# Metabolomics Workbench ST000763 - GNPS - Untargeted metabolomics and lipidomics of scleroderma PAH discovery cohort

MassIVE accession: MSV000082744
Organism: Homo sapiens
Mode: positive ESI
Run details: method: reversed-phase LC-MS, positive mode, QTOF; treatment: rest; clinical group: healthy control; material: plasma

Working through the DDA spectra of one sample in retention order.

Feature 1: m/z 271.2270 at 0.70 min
67.0605	42
69.0760	62
79.0603	43
81.0705	95	C6H9+ (C10H22O3 lost)
83.0913	48
97.1028	37
107.0823	70
109.0999	40
113.0949	46
119.0840	40
120.0904	66
121.1034	48
125.1293	49
127.1086	41
133.1041	89
137.0971	85	C9H13O+ (C7H18O2 lost)
149.0584	74
151.1467	59
169.1011	47
179.1413	39
183.1265	39
198.1186	41
207.2125	115
211.1093	39
217.1970	189
229.1212	102
235.1720	89
235.2039	139
235.2145	48
239.1158	45
239.1656	75
253.1675	150
253.2167	999	C16H29O2+ (H2O lost)
254.1106	46
254.1529	69
254.1826	46
The ion is C16H31O3+.

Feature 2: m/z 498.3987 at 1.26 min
89.0605	54	C4H9O2+
102.1274	22
133.0859	110	C6H13O3+
177.1114	54	C8H17O4+
185.0778	28
221.1358	71
239.1474	14
295.2299	10
327.2025	379	C14H31O8+ (C11H25N lost)
327.2293	11
372.9688	46
385.0098	23
399.2352	12
417.3691	18
438.1923	31
445.3163	25
445.3516	31	C25H49O6+ (2 H2O + NH3 lost)
445.3783	44
463.3221	19
463.3862	63
481.3791	119
498.3994	999	precursor
Ion C25H56NO8+, likely [M+NH4]+ of C25H52O8; structure open.
Chance of each structure for C25H52O8 [M+NH4]+: CCCCCCCCCCCOCCOCCOCCOCCOCCOCCOCCO (0.30); CCCCCCCCCC(C)OCCOCCOCCOCCOCCOCCOCCO (in silico) (0.06); something else (0.64)

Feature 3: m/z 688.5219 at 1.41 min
89.0612	16
133.0863	40	C6H13O3+
177.1127	27	C8H17O4+
221.1392	9	C10H21O5+
265.1645	8	C12H25O6+
309.1893	7
415.2558	6
459.2821	9	C20H43O11+
503.3067	180	C22H47O12+ (C12H27N lost)
505.3487	21
629.3438	36
671.4935	21	C34H71O12+ (NH3 lost)
688.5207	999	precursor
Ion C34H74NO12+, likely [M+NH4]+ of C34H70O12; structure open.
Chance of each structure for C34H70O12 [M+NH4]+: CCCCCCCCCCCCOCCOCCOCCOCCOCCOCCOCCOCCOCCOCCOCCO (0.15); CCCCCCCCCCC(C)OCCOCCOCCOCCOCCOCCOCCOCCOCCOCCOCCO (in silico) (0.05); something else (0.80)

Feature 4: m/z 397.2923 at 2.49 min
91.0529	6
111.0461	7
119.0856	115	C9H11+
133.0632	13
135.0801	22	C9H11O+
199.1160	7
207.0969	7
247.1316	21
263.1237	59
296.1927	6
315.2187	7
337.1971	27
397.2925	999	precursor
Ion C21H42NaO5+, likely [M+Na]+ of C21H42O5; structure open. Another ion of the same compound would help confirm this.

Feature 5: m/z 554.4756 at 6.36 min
183.1737	34
245.2273	20
257.2120	698	C15H29O3+
263.2390	55
283.2243	25
311.2568	23
337.2749	734	C21H37O3+
339.2935	27
519.4398	999	C33H59O4+ (H2O + NH3 lost)
537.4496	118	C33H61O5+ (NH3 lost)
554.4780	593	precursor
[M+NH4]+ of DG 12:0_18:2, C33H60O5 (rule-based lipid annotation). Double-bond positions are not determined.

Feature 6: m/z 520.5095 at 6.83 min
133.0927	11
184.0755	17
236.2367	266	C16H30N+
250.2518	15
252.2669	63
264.2691	538	C18H34N+
264.2923	14
282.2771	86
419.2174	20
490.4957	53
502.4892	56
502.5088	80
503.3353	16
518.8791	27
520.5103	999	precursor
[M+H-H2O]+ of Cer 34:1;O2, C34H67NO3 (rule-based lipid annotation). Sum composition; the individual chains are not resolved.

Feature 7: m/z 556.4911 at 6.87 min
257.2097	115
283.2268	94	C17H31O3+
285.2440	101	C17H33O3+
311.2580	57	C19H35O3+
313.2724	132
339.2859	118
371.2266	40
521.4553	999	C33H61O4+ (H2O + NH3 lost)
539.4619	47
556.4916	260	precursor
Ion C33H66NO5+, likely [M+NH4]+ of C33H62O5; structure open.

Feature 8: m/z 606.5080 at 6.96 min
119.0840	27
121.0997	35
133.1012	18
147.1180	14
161.1318	31	C12H17+
175.1492	16
203.1739	48
203.1900	14
259.2029	52
261.2298	22
269.2270	47	C20H29+
285.2417	449	C17H33O3+
287.2367	82	C20H31O+
307.2228	42
307.2404	17
309.2529	23
311.2657	63
313.2762	184	C22H35N+•
333.2343	27
337.2744	44	C21H37O3+
339.2896	427	C21H39O3+
361.2816	75
519.2401	17
571.4733	637	C37H63O4+ (H2O + NH3 lost)
589.4801	452
606.5120	999	precursor
The ion is C37H68NO5+.

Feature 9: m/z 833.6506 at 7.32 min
184.0723	6
605.5462	13
650.5827	110
746.5712	11
774.5742	198	C44H82NNaO6P+ (C3H9N lost)
775.6454	6
833.6483	999	precursor
Ion C47H91N2NaO6P+, likely [M+Na]+ of C47H91N2O6P; structure open.

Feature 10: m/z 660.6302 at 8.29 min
250.2535	28
262.2532	199	C18H32N+
264.2711	43
278.2846	94	C19H36N+
280.2608	31
624.6097	116	C43H78NO+ (2 H2O lost)
642.6164	999	C43H80NO2+ (H2O lost)
Ion C43H82NO3+, likely [M+H]+ of C43H81NO3; structure open.

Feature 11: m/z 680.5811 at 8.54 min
333.2811	23
381.2988	56	C23H41O4+
383.3105	140
407.3167	149	C25H43O4+
409.3308	34
437.3643	25
439.2043	60
463.3792	43	C29H51O4+
467.4042	22
493.4384	23
495.2627	177
521.4559	378	C33H61O4+ (C8H17NO2 lost)
551.3007	21
551.3321	141
575.5019	79	C37H67O4+ (C4H11NO2 lost)
607.3739	103
607.3987	170
645.5444	28
645.5737	24
662.6469	68
663.4529	993
673.6347	35
680.5806	999	precursor
triacylglycerol; TG 38:2; C41H74O6; [M+NH4]+. Sum composition; the individual chains are not resolved.

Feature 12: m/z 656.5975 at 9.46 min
161.1321	20
271.2271	41	C16H31O3+
369.3523	999	C27H45+
439.3795	27
591.3803	36
639.5724	104	C43H75O3+ (NH3 lost)
656.5999	213	precursor
Best ion formula, uncertain: C43H78NO3+. Likely class: Steroids and steroid derivatives.

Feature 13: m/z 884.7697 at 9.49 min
88.1138	105
573.4868	595	C37H65O4+
575.5038	999	C37H67O4+
587.4745	24
601.5203	62	C39H69O4+
611.4713	51
625.5210	61	C41H69O4+
849.7008	23
867.7093	268
The ion is C56H102NO6+.

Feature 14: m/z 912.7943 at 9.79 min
88.1126	106
339.2910	12
575.5103	12
599.5050	18
601.5179	501	C39H69O4+
603.5331	310	C39H71O4+
613.4844	30	C39H65O5+
615.4974	15
625.5208	25	C41H69O4+
877.7194	13
895.7366	154
912.7828	999
The ion is C58H106NO6+.

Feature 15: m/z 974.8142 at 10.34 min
116.1443	101
117.1051	7
117.1483	29
118.0898	17
144.1350	7
161.1313	9
203.1873	8
287.2336	8
313.2529	12	C22H33O+
315.2747	7
369.2631	8	C21H37O5+
577.5011	11	C40H65O2+
602.5220	8
617.5268	12	C43H69O2+
623.5080	10	C41H67O4+
625.5052	19	C40H67NO4+•
625.5374	10	C45H69O+
627.5150	19	C44H67O2+
627.5440	47
629.5499	32	C41H73O4+
629.5747	8	C38H77O6+
649.5092	7
651.5245	8
653.5522	102	C43H73O4+
655.5651	7	C43H75O4+
673.5233	37	C45H69O4+
675.5731	9	C46H75O3+
677.5482	12	C45H73O4+
701.5504	16	C47H73O4+
869.8557	18
873.7418	16	C61H95NO2+•
887.8603	12
921.6567	13
957.7668	6
957.7931	50	C63H105O6+ (NH3 lost)
974.8200	999	precursor
The ion is C63H108NO6+.

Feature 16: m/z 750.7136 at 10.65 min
60.0485	45
60.0863	41
88.1147	261
100.1121	40
102.0920	670
102.1283	999
361.2783	44
369.3536	369	C27H45+
372.3529	45
470.4320	150
The ion is C51H92NO2+.

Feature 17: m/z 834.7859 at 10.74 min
535.5046	90
537.5234	831	C35H69O3+
561.5227	999	C37H69O3+
563.5370	130
575.5016	224
589.5555	81
774.5767	99
817.7608	107
834.7842	956	precursor
C53H100O5, [M+NH4]+: TG O-50:2 or an isomer (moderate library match). Sum composition; the individual chains are not resolved.

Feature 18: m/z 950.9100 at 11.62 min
495.4435	13
523.4736	16	C33H63O4+
537.4879	12
551.5020	112	C35H67O4+
565.5189	25	C36H69O4+
579.5328	61	C37H71O4+
649.6118	91	C42H81O4+
663.6279	26	C43H83O4+
677.6424	343	C44H85O4+
691.6615	19	C45H87O4+
705.6776	37	C46H89O4+
733.7059	10
950.9093	999	precursor
[M+NH4]+ of TG 57:0, C60H116O6 (rule-based lipid annotation). Only the total of carbons and double bonds is known.

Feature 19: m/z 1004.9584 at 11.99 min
468.3547	10
549.4863	172
559.4122	8
577.5173	42	C37H69O4+
605.5471	14
703.6592	17	C46H87O4+
705.6741	131	C46H89O4+
731.6891	186	C48H91O4+
733.7035	102
759.7204	86	C50H95O4+
987.9244	6
1004.9556	999	precursor
triacylglycerol; TG 61:1; C64H122O6; [M+NH4]+.
